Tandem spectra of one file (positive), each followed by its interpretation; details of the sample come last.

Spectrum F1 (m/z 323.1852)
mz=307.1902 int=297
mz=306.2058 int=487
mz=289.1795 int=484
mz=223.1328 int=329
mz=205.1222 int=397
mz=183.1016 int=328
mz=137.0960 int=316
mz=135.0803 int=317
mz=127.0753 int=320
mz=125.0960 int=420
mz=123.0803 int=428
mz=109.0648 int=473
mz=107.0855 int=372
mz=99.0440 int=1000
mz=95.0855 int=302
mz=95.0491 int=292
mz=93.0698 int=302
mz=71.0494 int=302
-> Ion formula C18H27O5+; adduct and structure open. Elutes at 2.5 min.
Annotated peaks: 223.1328 C13H19O3+; 205.1222 C13H17O2+; 183.1016 C10H15O3+; 137.0960 C9H13O+; 127.0753 C7H11O2+; 109.0648 C7H9O+; 107.0855 C8H11+; 99.0440 C5H7O2+; 95.0855 C7H11+; 95.0491 C6H7O+; 93.0698 C7H9+; 71.0494 C4H7O+

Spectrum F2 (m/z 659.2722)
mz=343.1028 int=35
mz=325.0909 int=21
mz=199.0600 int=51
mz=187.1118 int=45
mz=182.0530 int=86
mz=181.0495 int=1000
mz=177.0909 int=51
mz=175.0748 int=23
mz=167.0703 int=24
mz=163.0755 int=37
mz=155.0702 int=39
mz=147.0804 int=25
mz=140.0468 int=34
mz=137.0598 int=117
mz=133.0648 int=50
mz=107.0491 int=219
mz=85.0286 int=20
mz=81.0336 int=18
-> Ion formula C34H43O13+; adduct and structure open. Elutes at 2.6 min.
Annotated peaks: 199.0600 C9H11O5+; 187.1118 C13H15O+; 181.0495 C9H9O4+; 177.0909 C11H13O2+; 137.0598 C8H9O2+; 133.0648 C9H9O+; 107.0491 C7H7O+

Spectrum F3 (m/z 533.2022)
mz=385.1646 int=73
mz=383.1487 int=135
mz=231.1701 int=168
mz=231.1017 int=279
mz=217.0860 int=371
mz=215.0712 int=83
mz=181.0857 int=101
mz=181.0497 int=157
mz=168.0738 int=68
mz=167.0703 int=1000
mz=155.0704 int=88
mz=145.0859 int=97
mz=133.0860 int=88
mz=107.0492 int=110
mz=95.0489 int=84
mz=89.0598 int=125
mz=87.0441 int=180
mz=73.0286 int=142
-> Ion formula C27H33O11+; adduct and structure open. Elutes at 2.3 min.
Annotated peaks: 385.1646 C22H25O6+; 383.1487 C22H23O6+; 231.1017 C14H15O3+; 217.0860 C13H13O3+; 215.0712 C13H11O3+; 181.0857 C10H13O3+; 181.0497 C9H9O4+; 167.0703 C9H11O3+; 155.0704 C8H11O3+; 145.0859 C7H13O3+; 107.0492 C7H7O+; 95.0489 C6H7O+; 89.0598 C4H9O2+; 87.0441 C4H7O2+; 73.0286 C3H5O2+

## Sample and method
Sample origin: Homo sapiens
MS platform: Q Exactive
Time: day 6
Method: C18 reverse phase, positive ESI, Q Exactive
Extract: ethanol-water (9:1)
Material: oral cavity swab
